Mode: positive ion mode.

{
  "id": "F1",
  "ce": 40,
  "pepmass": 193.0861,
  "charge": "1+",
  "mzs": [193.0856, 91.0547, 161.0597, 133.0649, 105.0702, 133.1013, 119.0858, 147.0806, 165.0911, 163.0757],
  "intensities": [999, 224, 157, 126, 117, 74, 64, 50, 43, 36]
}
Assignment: The ion is C11H13O3+. Eluted at 326 s.

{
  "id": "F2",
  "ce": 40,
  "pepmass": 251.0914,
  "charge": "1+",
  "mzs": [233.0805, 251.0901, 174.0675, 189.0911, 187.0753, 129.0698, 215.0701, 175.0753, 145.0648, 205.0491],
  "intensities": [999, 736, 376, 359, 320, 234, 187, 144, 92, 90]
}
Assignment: C13H15O5+; most likely C13H14O5 as [M+H]+. No structure assigned. Eluted at 324 s.
Chance of each structure for C13H14O5 [M+H]+: Citrinin, CC1=C2C(=COC(C)C2C)C(=O)C(C(=O)O)=C1O (36%); not listed (64%)

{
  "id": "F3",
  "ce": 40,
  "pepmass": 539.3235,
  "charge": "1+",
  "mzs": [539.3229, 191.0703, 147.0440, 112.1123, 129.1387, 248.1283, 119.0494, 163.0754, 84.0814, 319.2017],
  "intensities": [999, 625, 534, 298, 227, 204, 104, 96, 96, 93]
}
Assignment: C30H43N4O5+; most likely C30H42N4O5 as [M+H]+. No structure assigned. Eluted at 323 s.
Chance of each structure for C30H42N4O5 [M+H]+: COc1ccc(C=CC(=O)N2CCCCNCCCNC(c3ccc(O)cc3)CC(=O)NCCC2)cc1OC (in silico) (13%); not listed (87%)

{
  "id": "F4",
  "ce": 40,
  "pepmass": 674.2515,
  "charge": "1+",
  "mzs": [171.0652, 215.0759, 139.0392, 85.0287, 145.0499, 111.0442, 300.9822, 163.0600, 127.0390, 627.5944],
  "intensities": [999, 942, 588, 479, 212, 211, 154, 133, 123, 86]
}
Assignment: C26H44NO19+; most likely C26H40O19 as [M+NH4]+. No structure assigned. Eluted at 295 s.

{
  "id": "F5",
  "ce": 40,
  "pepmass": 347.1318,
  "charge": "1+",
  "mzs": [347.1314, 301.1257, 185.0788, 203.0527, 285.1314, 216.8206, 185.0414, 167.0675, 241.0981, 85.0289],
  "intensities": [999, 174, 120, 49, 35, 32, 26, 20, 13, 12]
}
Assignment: C13H24NaO9+; most likely C13H24O9 as [M+Na]+. No structure assigned. Eluted at 321 s.

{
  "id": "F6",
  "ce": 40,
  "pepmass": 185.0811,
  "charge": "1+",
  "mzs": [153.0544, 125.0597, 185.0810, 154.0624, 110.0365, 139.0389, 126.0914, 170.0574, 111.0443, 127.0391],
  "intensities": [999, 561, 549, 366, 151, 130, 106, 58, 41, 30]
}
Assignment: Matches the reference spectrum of 3,4,5-Trimethoxyphenol. Formula C9H12O4, ion [M+H]+, structure COc1cc(O)cc(OC)c1OC. No standard was run, so an isomer is possible. Belongs to Phenols. Eluted at 307 s.

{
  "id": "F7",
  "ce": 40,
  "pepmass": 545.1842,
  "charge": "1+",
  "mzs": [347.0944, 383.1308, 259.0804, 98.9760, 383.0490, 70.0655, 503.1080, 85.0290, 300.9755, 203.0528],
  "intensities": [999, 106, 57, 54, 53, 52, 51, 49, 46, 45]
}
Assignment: C22H34NaO14+; most likely C22H34O14 as [M+Na]+. No structure assigned. Eluted at 303 s.

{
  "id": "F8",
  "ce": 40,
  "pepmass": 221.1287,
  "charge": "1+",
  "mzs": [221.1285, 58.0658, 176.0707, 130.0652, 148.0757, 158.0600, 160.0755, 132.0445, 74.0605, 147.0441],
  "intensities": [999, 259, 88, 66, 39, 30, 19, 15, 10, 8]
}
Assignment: C12H17N2O2+; most likely C12H16N2O2 as [M+H]+. No structure assigned. Eluted at 321 s.
Chance of each structure for C12H16N2O2 [M+H]+: O=c1cccc2n1CC1CC2CN(CO)C1 (46%); C[N+]1([O-])CC2CC(C1)c1cccc(=O)n1C2 (3%); not listed (51%)

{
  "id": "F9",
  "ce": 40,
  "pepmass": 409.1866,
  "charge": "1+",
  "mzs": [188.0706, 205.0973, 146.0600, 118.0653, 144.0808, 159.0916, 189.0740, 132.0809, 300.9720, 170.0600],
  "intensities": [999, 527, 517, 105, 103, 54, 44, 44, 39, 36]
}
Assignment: The ion is C22H25N4O4+. Likely class: Indoles and derivatives. Eluted at 314 s.

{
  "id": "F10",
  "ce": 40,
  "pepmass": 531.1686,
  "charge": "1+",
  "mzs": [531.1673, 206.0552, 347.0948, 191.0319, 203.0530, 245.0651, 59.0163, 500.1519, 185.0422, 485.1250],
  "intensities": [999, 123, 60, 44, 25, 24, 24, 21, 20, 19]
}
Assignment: C21H32NaO14+; most likely C21H32O14 as [M+Na]+. No structure assigned. Eluted at 319 s.

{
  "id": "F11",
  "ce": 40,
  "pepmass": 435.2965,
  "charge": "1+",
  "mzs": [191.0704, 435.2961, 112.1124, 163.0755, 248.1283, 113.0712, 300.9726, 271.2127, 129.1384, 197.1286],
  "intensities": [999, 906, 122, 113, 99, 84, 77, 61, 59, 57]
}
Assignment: Best formula C23H38N4O4 as [M+H]+; not identified further. Eluted at 290 s.

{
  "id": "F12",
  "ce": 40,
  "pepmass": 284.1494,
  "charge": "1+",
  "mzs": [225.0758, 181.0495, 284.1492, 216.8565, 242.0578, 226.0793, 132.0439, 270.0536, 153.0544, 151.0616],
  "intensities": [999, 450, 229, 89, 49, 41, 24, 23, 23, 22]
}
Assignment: C14H22NO5+; most likely C14H22NO5 as [M]+. No structure assigned. Likely class: Benzene and substituted derivatives. Eluted at 305 s.
Chance of each structure for C14H22NO5 [M]+: COc1cc(C(=O)OCC[N+](C)(C)C)cc(OC)c1O (in silico) (15%); not listed (85%)

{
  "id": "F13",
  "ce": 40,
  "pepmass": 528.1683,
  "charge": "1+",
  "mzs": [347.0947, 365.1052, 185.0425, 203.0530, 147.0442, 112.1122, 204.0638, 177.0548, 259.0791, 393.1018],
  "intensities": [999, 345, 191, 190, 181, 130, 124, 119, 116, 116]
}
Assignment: C21H31NNaO13+; most likely C21H31NO13 as [M+Na]+. No structure assigned. Eluted at 307 s.

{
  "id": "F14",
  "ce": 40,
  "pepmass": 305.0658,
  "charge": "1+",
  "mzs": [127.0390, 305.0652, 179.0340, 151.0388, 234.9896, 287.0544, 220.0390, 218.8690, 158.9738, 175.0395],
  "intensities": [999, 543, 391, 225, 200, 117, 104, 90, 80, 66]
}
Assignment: C15H13O7+; most likely C15H12O7 as [M+H]+. No structure assigned. Eluted at 292 s.
Chance of each structure for C15H12O7 [M+H]+: O=C1c2c(O)cc(O)cc2OC(c2c(O)cccc2O)C1O (7%); OC1=Cc2c(O)cc(O)cc2OC1(O)c1ccc(O)c(O)c1 (6%); Oc1cc(O)c2c(c1)OC1c3c(O)cc(O)cc3OC2C1O (in silico) (4%); O=C1c2c(O)cc(O)cc2OCC1c1c(O)cc(O)cc1O (in silico) (3%); not listed (80%)

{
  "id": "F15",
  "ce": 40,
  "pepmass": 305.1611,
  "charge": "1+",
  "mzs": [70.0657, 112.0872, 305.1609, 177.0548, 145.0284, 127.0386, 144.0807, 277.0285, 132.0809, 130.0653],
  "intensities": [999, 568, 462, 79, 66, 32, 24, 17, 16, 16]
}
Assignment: Best ion formula, uncertain: C15H21N4O3+. Eluted at 323 s.
Chance of each structure for C15H20N4O3 [M+H]+: COc1cc(C=CC(=O)NC2CCCN2C(=N)N)ccc1O (in silico) (13%); not listed (87%)

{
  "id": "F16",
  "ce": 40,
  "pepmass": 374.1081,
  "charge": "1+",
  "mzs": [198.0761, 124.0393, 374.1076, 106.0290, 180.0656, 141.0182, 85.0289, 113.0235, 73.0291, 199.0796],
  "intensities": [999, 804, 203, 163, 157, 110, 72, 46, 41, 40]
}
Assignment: The ion is C15H20NO10+. Likely class: Organooxygen compounds. Eluted at 290 s.

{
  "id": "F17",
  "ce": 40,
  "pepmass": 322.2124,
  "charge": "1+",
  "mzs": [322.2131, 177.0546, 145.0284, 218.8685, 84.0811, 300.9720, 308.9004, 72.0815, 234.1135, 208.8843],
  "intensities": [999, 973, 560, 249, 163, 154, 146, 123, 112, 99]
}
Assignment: C17H28N3O3+; most likely C17H27N3O3 as [M+H]+. No structure assigned. Eluted at 291 s.
Chance of each structure for C17H27N3O3 [M+H]+: COc1cc(C=CC(=O)NCCCCNCCCN)ccc1O (30%); COc1cc(C=CC(=O)NCCCNCCCCN)ccc1O (in silico) (7%); not listed (63%)

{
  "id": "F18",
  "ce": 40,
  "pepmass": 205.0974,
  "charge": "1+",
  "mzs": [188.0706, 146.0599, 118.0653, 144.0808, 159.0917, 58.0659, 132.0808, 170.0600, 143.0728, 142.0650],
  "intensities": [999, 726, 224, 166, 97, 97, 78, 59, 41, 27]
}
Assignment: Level 2: Tryptophan | C11H12N2O2 | [M+H]+ | NC(Cc1c[nH]c2ccccc12)C(=O)O Could also be O=C(O)CNCc1c[nH]c2ccccc12. Eluted at 322 s.

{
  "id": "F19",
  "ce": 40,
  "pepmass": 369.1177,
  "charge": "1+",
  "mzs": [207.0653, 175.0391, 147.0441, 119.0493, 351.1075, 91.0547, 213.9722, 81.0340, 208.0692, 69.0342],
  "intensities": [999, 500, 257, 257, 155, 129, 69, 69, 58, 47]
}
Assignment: The ion is C17H21O9+. Likely class: Cinnamic acids and derivatives. Eluted at 322 s.

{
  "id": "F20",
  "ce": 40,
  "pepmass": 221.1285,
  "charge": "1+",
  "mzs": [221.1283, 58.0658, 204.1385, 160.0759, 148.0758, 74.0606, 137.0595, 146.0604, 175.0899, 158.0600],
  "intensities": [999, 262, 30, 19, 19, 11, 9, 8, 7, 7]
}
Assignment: C12H17N2O2+; most likely C12H16N2O2 as [M+H]+. No structure assigned. Eluted at 311 s.
Chance of each structure for C12H16N2O2 [M+H]+: O=c1cccc2n1CC1CC2CN(CO)C1 (46%); C[N+]1([O-])CC2CC(C1)c1cccc(=O)n1C2 (3%); not listed (51%)

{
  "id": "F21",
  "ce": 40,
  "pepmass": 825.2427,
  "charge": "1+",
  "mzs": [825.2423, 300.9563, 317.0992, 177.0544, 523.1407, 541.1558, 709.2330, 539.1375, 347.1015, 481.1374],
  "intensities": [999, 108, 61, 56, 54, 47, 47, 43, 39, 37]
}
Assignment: Unknown. Eluted at 309 s.

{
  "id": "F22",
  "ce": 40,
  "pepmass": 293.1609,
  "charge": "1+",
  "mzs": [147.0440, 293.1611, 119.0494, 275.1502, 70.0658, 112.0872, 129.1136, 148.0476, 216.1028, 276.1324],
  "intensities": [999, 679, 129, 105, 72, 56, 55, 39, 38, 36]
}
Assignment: Level 3: related to the [M+H]+ ion of Coumaroyl agmatine, NC(N)=NCCCCNC(=O)C=Cc1ccc(O)cc1, with +O (+15.9949 Da). (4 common, 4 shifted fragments) Likely C14H20N4O3, observed as [M+H]+. The scaffold is a hypothesis. Eluted at 315 s.

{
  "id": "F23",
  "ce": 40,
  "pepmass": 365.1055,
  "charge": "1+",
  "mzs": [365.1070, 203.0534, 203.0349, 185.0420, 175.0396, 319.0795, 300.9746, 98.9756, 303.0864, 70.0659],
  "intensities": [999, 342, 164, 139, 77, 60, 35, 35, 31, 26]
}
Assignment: The ion is C12H22NaO11+. Eluted at 311 s.

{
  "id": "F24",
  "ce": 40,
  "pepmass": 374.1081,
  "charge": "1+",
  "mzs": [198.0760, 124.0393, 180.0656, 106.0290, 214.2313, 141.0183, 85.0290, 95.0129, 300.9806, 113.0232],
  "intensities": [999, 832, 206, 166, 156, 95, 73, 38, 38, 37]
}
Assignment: The ion is C15H20NO10+. Likely class: Organooxygen compounds. Eluted at 301 s.

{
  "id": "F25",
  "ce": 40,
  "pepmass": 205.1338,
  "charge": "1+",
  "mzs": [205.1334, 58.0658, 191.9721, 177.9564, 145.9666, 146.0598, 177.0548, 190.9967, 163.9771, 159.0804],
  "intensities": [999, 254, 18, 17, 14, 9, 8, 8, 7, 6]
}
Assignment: C12H17N2O+; most likely C12H16N2O as [M+H]+. No structure assigned. Eluted at 292 s.
Chance of each structure for C12H16N2O [M+H]+: N-Methylcytisine, CN1CC2CC(C1)c1cccc(=O)n1C2 (49%); not listed (51%)

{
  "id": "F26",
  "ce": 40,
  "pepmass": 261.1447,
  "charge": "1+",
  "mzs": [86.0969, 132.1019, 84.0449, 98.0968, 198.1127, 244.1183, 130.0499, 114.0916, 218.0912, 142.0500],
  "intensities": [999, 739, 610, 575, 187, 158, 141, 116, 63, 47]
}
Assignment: Tentative: gamma-Glutamylleucine (C11H20N2O5, [M+H]+), CC(C)CC(NC(=O)CCC(N)C(=O)O)C(=O)O, or a close isomer. Class: Organic acids and derivatives > Carboxylic acids and derivatives. Eluted at 321 s.

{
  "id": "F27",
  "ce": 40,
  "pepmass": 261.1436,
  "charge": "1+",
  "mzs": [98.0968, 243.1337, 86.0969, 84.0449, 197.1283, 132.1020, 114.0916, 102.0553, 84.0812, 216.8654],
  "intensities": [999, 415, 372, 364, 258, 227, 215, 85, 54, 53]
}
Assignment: C11H21N2O5+; most likely C11H20N2O5 as [M+H]+. No structure assigned. Likely class: Carboxylic acids and derivatives. Eluted at 312 s.
Chance of each structure for C11H20N2O5 [M+H]+: CC(=O)NCCCCNC(CCC(=O)O)C(=O)O (6%); Glu-Leu, CC(C)CC(NC(=O)C(N)CCC(=O)O)C(=O)O (4%); not listed (90%)

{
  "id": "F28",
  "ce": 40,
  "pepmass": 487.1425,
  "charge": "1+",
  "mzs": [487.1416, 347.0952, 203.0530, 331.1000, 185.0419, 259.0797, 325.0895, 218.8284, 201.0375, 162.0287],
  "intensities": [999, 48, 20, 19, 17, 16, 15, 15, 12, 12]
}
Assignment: The ion is C19H28NaO13+. Eluted at 294 s.

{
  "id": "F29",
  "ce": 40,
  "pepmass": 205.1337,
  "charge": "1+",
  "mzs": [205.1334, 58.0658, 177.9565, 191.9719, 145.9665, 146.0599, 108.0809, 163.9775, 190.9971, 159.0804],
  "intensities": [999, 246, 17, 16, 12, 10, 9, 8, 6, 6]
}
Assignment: C12H17N2O+; most likely C12H16N2O as [M+H]+. No structure assigned. Eluted at 302 s.
Chance of each structure for C12H16N2O [M+H]+: N-Methylcytisine, CN1CC2CC(C1)c1cccc(=O)n1C2 (49%); not listed (51%)

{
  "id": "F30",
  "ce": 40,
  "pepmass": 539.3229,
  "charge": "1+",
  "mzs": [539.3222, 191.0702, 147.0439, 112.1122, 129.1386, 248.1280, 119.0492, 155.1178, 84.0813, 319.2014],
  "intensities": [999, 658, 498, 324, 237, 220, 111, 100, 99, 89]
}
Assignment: C30H43N4O5+; most likely C30H42N4O5 as [M+H]+. No structure assigned. Eluted at 304 s.
Chance of each structure for C30H42N4O5 [M+H]+: COc1ccc(C=CC(=O)N2CCCCNCCCNC(c3ccc(O)cc3)CC(=O)NCCC2)cc1OC (in silico) (13%); not listed (87%)

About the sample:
Organism or sample type: Triticum aestivum
Mass spectrometer: Thermo Q Exactive HF-X Orbitrap
Strain: Zhengmai 7698
Material: grain
Extract: 80% methanol
Method: positive polarity, C18
Sample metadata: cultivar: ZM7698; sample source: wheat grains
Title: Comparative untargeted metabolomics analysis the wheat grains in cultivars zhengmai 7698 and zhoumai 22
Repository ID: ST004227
